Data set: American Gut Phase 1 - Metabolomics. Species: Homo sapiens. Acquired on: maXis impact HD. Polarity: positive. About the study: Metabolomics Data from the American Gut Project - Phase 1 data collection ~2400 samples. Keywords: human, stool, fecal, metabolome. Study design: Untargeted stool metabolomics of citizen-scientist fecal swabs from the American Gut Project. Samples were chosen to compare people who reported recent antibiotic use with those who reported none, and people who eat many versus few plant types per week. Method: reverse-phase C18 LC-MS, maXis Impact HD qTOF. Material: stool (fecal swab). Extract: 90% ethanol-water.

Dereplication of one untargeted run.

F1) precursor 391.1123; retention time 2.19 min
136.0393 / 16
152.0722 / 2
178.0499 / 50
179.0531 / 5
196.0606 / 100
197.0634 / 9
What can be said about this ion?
The ion is C18H19N2O8+.
Peak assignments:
  136.0393 = C7H6NO2+
  178.0499 = C9H8NO3+
  196.0606 = C9H10NO4+ (C9H9NO4 lost)

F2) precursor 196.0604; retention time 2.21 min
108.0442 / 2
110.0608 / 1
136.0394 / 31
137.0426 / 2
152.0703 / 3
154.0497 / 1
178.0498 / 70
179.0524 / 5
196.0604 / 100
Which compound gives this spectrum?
The ion is C9H10NO4+.
Peak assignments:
  136.0394 = C7H6NO2+ (C2H4O2 lost)
  152.0703 = C8H10NO2+ (CO2 lost)
  178.0498 = C9H8NO3+ (H2O lost)
  196.0604 = C9H10NO4+ precursor

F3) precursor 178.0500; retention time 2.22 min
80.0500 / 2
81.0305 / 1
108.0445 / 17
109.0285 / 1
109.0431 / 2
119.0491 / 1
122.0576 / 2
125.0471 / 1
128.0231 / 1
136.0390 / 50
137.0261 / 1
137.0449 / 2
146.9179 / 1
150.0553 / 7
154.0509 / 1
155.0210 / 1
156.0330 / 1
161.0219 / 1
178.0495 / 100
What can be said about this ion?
The ion is C9H8NO3+. Class: Benzene and substituted derivatives.
Peak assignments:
  80.0500 = C5H6N+ (C4H2O3 lost)
  108.0445 = C6H6NO+ (C3H2O2 lost)
  136.0390 = C7H6NO2+ (C2H2O lost)
  150.0553 = C8H8NO2+ (CO lost)
  178.0495 = C9H8NO3+ precursor

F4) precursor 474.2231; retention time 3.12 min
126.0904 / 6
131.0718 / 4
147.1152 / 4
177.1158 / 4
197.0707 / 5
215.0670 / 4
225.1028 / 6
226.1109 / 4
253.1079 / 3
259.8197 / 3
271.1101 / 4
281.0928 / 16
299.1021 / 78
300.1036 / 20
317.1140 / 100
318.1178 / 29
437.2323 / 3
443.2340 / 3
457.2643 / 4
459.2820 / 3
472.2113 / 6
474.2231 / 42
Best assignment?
The ion is C24H32N3O7+.
Peak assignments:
  126.0904 = C7H12NO+
  197.0707 = C12H9N2O+
  225.1028 = C14H13N2O+
  281.0928 = C16H13N2O3+ (C8H19NO4 lost)
  299.1021 = C16H15N2O4+ (C8H17NO3 lost)
  317.1140 = C16H17N2O5+ (C8H15NO2 lost)
  474.2231 = C24H32N3O7+ precursor

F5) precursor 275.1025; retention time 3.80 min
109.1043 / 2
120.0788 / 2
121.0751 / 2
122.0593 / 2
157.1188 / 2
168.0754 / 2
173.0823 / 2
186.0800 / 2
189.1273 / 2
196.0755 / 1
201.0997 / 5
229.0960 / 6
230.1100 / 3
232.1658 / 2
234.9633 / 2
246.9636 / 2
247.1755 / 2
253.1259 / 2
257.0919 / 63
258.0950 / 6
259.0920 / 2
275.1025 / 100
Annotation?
C14H15N2O4+; most likely C14H14N2O4 as [M+H]+. No structure assigned.
Peak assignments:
  229.0960 = C13H13N2O2+ (CH2O2 lost)
  257.0919 = C14H13N2O3+ (H2O lost)
  275.1025 = C14H15N2O4+ precursor

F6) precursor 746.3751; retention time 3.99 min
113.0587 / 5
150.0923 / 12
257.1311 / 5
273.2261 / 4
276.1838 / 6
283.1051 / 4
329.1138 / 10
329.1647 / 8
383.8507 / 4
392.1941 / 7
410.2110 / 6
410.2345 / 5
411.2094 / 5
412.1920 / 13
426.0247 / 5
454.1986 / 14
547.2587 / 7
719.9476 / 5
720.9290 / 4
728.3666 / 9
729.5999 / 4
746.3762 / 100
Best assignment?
Level 4: C43H50F3N3O5 | [M+H]+.
Peak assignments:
  113.0587 = C6H9O2+
  150.0923 = C6H13FNO2+
  728.3666 = C43H49F3N3O4+ (H2O lost)
  746.3762 = C43H51F3N3O5+ precursor

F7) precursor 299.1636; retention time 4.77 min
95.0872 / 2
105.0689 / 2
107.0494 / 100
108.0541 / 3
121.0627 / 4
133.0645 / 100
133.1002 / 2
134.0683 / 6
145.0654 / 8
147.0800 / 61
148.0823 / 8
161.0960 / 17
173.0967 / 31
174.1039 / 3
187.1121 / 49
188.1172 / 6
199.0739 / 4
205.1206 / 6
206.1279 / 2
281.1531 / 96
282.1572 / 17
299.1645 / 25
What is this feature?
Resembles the [M+H-H2O]+ spectrum of Enterodiol (OCC(Cc1cccc(O)c1)C(CO)Cc1cccc(O)c1, m/z 285.1485); the precursor differs by +CH2. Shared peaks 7, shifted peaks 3. Ion formula C19H23O3+. Probably one more CH2 (methylated form or homolog); the site is not known. The formula is firmer than the structure.
Peak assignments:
  105.0689 = C8H9+ (C11H14O3 lost)
  107.0494 = C7H7O+ (C12H16O2 lost)
  133.0645 = C9H9O+ (C10H14O2 lost)
  133.1002 = C10H13+ (C9H10O3 lost)
  145.0654 = C10H9O+ (C9H14O2 lost)
  147.0800 = C10H11O+ (C9H12O2 lost)
  161.0960 = C11H13O+ (C8H10O2 lost)
  173.0967 = C12H13O+ (C7H10O2 lost)
  187.1121 = C13H15O+ (C6H8O2 lost)
  281.1531 = C19H21O2+ (H2O lost)
  299.1645 = C19H23O3+ precursor

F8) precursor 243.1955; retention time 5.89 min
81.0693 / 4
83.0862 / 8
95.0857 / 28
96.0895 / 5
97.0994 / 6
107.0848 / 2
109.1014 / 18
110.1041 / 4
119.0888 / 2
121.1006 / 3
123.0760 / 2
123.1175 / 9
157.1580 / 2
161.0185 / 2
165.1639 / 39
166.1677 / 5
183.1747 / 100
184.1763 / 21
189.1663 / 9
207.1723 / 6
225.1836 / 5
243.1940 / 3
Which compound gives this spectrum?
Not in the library, but it fragments like FA 12:1;O offset by +28.0313 = +C2H4. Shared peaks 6, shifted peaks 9. Ion C14H27O3+, neutral C14H26O3. The formula is firmer than the structure.
Peak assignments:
  81.0693 = C6H9+ (C8H18O3 lost)
  83.0862 = C6H11+ (C8H16O3 lost)
  95.0857 = C7H11+ (C7H16O3 lost)
  107.0848 = C8H11+ (C6H16O3 lost)
  109.1014 = C8H13+ (C6H14O3 lost)
  121.1006 = C9H13+ (C5H14O3 lost)
  123.1175 = C9H15+ (C5H12O3 lost)
  165.1639 = C12H21+ (C2H6O3 lost)
  183.1747 = C12H23O+ (C2H4O2 lost)
  225.1836 = C14H25O2+ (H2O lost)
  243.1940 = C14H27O3+ precursor

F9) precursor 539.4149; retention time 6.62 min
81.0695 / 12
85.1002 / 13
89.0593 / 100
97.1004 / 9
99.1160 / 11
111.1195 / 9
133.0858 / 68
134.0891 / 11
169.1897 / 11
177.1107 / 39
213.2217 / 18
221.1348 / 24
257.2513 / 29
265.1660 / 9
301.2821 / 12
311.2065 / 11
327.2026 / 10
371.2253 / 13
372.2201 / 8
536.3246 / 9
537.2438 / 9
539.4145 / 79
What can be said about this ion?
C28H59O9+; most likely C28H58O9 as [M+H]+. No structure assigned. Class: Organooxygen compounds.
Possible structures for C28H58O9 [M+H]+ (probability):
  Octaethylene glycol monododecyl ether, CCCCCCCCCCCCOCCOCCOCCOCCOCCOCCOCCOCCO 50%
  other 50%
Peak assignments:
  81.0695 = C6H9+
  85.1002 = C6H13+
  89.0593 = C4H9O2+
  97.1004 = C7H13+
  99.1160 = C7H15+
  133.0858 = C6H13O3+
  177.1107 = C8H17O4+
  213.2217 = C14H29O+
  311.2065 = C14H31O7+
  327.2026 = C14H31O8+
  371.2253 = C16H35O9+ (C12H24 lost)
  539.4145 = C28H59O9+ precursor

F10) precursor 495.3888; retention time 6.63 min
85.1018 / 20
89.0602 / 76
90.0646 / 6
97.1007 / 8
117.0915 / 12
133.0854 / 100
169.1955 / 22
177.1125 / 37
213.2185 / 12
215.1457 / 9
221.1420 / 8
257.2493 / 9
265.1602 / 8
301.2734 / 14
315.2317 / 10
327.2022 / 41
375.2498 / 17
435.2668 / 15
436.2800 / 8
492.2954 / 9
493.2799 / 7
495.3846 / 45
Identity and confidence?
C26H55O8+; most likely C26H54O8 as [M+H]+. No structure assigned. Class: Organooxygen compounds.
Possible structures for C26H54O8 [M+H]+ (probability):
  Dodecylheptaglycol, CCCCCCCCCCCCOCCOCCOCCOCCOCCOCCOCCO 48%
  other 52%
Peak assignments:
  85.1018 = C6H13+
  89.0602 = C4H9O2+
  97.1007 = C7H13+
  117.0915 = C6H13O2+
  133.0854 = C6H13O3+
  169.1955 = C12H25+
  177.1125 = C8H17O4+
  301.2734 = C18H37O3+ (C8H18O5 lost)
  327.2022 = C14H31O8+ (C12H24 lost)
  495.3846 = C26H55O8+ precursor
